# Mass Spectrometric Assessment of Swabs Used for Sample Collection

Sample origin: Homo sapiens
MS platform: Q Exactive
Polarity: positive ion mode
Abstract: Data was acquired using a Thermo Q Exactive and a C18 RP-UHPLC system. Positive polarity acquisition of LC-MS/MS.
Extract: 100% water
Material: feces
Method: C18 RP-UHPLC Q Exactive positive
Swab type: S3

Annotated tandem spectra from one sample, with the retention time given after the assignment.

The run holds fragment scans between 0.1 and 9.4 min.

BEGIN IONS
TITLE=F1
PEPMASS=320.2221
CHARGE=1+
55.0547 5 C4H7+
81.0701 7 C6H9+
83.0857 8 C6H11+
93.0700 7 C7H9+
95.0493 5 C6H7O+
95.0856 7 C7H11+
99.0443 5 C5H7O2+
107.0854 6 C8H11+
109.0647 6 C7H9O+
119.0855 5 C9H11+
121.0889 21
121.1013 6 C9H13+
123.0419 26
123.0803 5 C8H11O+
126.0914 6
133.1014 5 C10H13+
134.0967 43
135.0804 9 C9H11O+
137.0962 5 C9H13O+
149.0964 6 C10H13O+
161.0961 6 C11H13O+
176.1068 6 C11H14NO+
204.1746 6 C14H22N+
248.1648 13 C15H22NO2+ (loss of C4H8O)
302.1764 7
302.2122 8 C19H28NO2+ (loss of H2O)
310.1577 5
320.2223 100 precursor
END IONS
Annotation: Ion formula C19H30NO3+; adduct and structure open. (p = 1.00). Observed at 230 s.

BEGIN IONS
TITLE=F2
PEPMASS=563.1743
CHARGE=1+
70.0657 2
72.0810 4
86.0965 4
87.0444 15 C4H7O2+
89.0599 60 C4H9O2+
90.0633 5
92.0852 3
99.0448 2
103.0390 46 C4H7O3+
104.0424 5
109.0653 3 C7H9O+
133.0862 24 C6H13O3+
134.0890 4
147.0663 3 C6H11O4+
148.0685 3
177.1131 4 C8H17O4+
189.0529 5 C9H10NaO3+
205.0473 11 C9H10NaO4+
220.0716 30 C10H13NaO4+•
221.0789 15 C10H14NaO4+
230.8204 3
302.0401 3
365.0883 6 C17H17O9+
438.7568 3
563.1758 100 precursor
END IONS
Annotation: C25H32NaO13+; most likely C25H32O13 as [M+Na]+. No structure assigned. Class: Tannins. (p = 0.94). Observed at 178 s.

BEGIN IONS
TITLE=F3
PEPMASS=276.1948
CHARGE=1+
71.0494 3 C4H7O+
81.0702 4 C6H9+
83.0859 3 C6H11+
93.0700 5 C7H9+
95.0495 3 C6H7O+
95.0857 4 C7H11+
105.0701 3 C8H9+
107.0857 5 C8H11+
109.0647 3 C7H9O+
109.1016 4 C8H13+
119.0858 4 C9H11+
121.1014 4 C9H13+
123.0804 3 C8H11O+
131.0859 4 C10H11+
133.1013 5 C10H13+
135.0806 3 C9H11O+
145.1013 4 C11H13+
147.1173 5 C11H15+
149.0965 4 C10H13O+
150.0916 14 C9H12NO+
159.1174 3 C12H15+
171.1174 4 C13H15+
175.1130 3 C12H15O+
189.1276 11 C13H17O+ (loss of C4H9NO)
215.1432 3 C15H19O+ (loss of C2H7NO)
257.1909 3
258.1854 20 C17H24NO+ (loss of H2O)
276.1960 100 precursor
END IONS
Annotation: Best ion formula, uncertain: C17H26NO2+. (p = 0.82). Observed at 219 s.

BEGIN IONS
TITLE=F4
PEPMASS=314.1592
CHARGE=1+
55.0549 12 C4H7+
81.0703 3
83.0859 29 C6H11+
93.0703 2
95.0857 2
99.0443 2
101.0236 2
123.0808 2
125.0964 2
126.0917 100 C7H12NO+
127.0947 4
138.0920 2
151.0392 2
194.1174 2
196.1338 7 C11H18NO2+
208.1339 3
236.1287 18 C13H18NO3+ (loss of C2H6O3)
250.1443 7 C14H20NO3+ (loss of CH2O2 + H2O)
278.1390 10 C15H20NO4+ (loss of 2 H2O)
283.0973 3
296.1499 9 C15H22NO5+ (loss of H2O)
296.1864 3
314.1611 10 precursor
END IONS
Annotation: Ion formula C15H24NO6+; adduct and structure open. Class: Carboxylic acids and derivatives. (p = 0.97). Observed at 200 s.

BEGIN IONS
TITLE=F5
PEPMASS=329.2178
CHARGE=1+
60.0561 7
67.0545 3 C5H7+
70.0655 18 C4H8N+
72.0810 4 C4H10N+
93.0700 4 C7H9+
95.0858 15 C7H11+
99.0441 3 C5H7O2+
109.1015 8 C8H13+
112.0872 10 C5H10N3+
115.0868 5 C5H11N2O+
116.0710 13 C5H10NO2+
119.0858 9 C9H11+
125.0963 4 C8H13O+
137.0963 11 C9H13O+
154.1228 7 C9H16NO+
155.1069 43 C9H15O2+
158.0928 25 C6H12N3O2+
172.1337 13 C9H18NO2+
175.1194 40 C6H15N4O2+
229.0755 4
237.0915 4
251.1750 6 C14H23N2O2+ (loss of CH6N2O2)
267.2183 4 C14H27N4O+ (loss of CH2O3)
283.1236 6
299.0914 3
301.1327 14
312.1896 4
329.2187 100 precursor
END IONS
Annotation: C15H29N4O4+; most likely C15H28N4O4 as [M+H]+. No structure assigned. Class: Carboxylic acids and derivatives. (p = 0.97). Observed at 177 s.

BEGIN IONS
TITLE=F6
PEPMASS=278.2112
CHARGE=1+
69.0702 9 C5H9+
71.0496 12 C4H7O+
81.0702 13 C6H9+
93.0700 16 C7H9+
95.0492 7 C6H7O+
95.0857 14 C7H11+
99.0442 10 C5H7O2+
105.0699 11 C8H9+
107.0856 17 C8H11+
109.0650 38 C7H9O+
109.1012 8 C8H13+
111.0806 10 C7H11O+
119.0857 10 C9H11+
121.1016 11 C9H13+
125.0966 10 C8H13O+
127.1119 15 C8H15O+
133.1014 12 C10H13+
135.0804 8 C9H11O+
135.1171 9 C10H15+
147.1170 11 C11H15+
149.0965 10 C10H13O+
149.1326 8 C11H17+
155.1072 10 C9H15O2+
159.1168 7 C12H15+
163.1120 7 C11H15O+
175.1118 15 C12H15O+
260.2007 28 C17H26NO+ (loss of H2O)
278.2115 100 precursor
END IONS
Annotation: Ion formula C17H28NO2+; adduct and structure open. (p = 0.99). Observed at 232 s.

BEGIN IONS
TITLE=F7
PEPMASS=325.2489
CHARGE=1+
71.0496 5 C4H7O+
81.0701 3 C6H9+
83.0858 3
93.0701 5 C7H9+
95.0494 4 C6H7O+
95.0858 4 C7H11+
99.0445 4 C5H7O2+
107.0858 4 C8H11+
109.0650 4 C7H9O+
109.1017 3
119.0860 3
121.1014 3
123.0804 3
125.0965 4 C8H13O+
127.1116 4 C8H15O+
133.1013 3
135.0806 3 C9H11O+
137.0963 3
149.0965 3
177.1392 9 C11H17N2+
181.0499 4
223.1455 6 C12H19N2O2+
289.1793 4
289.2277 30 C18H29N2O+ (loss of 2 H2O)
306.2047 4
307.2382 78 C18H31N2O2+ (loss of H2O)
308.2427 7
325.2494 100 precursor
END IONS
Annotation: C18H33N2O3+; most likely C18H32N2O3 as [M+H]+. No structure assigned. (p = 0.74). Observed at 225 s.

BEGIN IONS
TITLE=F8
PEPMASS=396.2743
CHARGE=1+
70.0655 7
81.0701 8 C6H9+
93.0700 13 C7H9+
95.0495 7 C6H7O+
95.0856 10 C7H11+
97.0652 10 C6H9O+
99.0444 8 C5H7O2+
105.0702 5 C8H9+
107.0857 8 C8H11+
108.0810 11
109.0651 10 C7H9O+
119.0858 9 C9H11+
121.1014 10 C9H13+
123.0804 9 C8H11O+
125.0964 31 C8H13O+
133.1016 5 C10H13+
137.0965 5 C9H13O+
141.0914 8 C8H13O2+
147.1168 5 C11H15+
149.0964 9 C10H13O+
155.1067 5 C9H15O2+
163.1119 9 C11H15O+
167.1067 8 C10H15O2+
194.1545 15 C12H20NO+
206.1539 14 C13H20NO+
212.1651 100 C12H22NO2+
224.1655 23 C13H22NO2+
272.1290 10
END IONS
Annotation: Ion formula C22H38NO5+; adduct and structure open. (p = 1.00). Observed at 205 s.

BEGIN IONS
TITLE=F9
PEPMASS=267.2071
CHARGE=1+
71.0496 3 C4H7O+
95.0856 4 C7H11+
99.0442 5 C5H7O2+
107.0857 4 C8H11+
109.0652 3 C7H9O+
121.0651 5 C8H9O+
123.0804 4 C8H11O+
135.0805 4 C9H11O+
139.0760 3 C8H11O2+
147.0807 3
149.0965 6 C10H13O+
151.0756 22 C9H11O2+
152.0836 20 C9H12O2+•
163.0760 5
165.0551 3
165.0909 4 C10H13O2+
166.0628 15
178.0987 7 C11H14O2+•
179.1068 9 C11H15O2+ (loss of C4H12N2)
191.1077 5
203.1068 5
209.1170 5
210.0891 7
221.2017 5 C14H25N2+ (loss of CH2O2)
249.1122 3
249.1472 5
249.1967 43 C15H25N2O+ (loss of H2O)
267.2068 100 precursor
END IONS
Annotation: Ion formula C15H27N2O2+; adduct and structure open. (p = 0.94). Observed at 216 s.
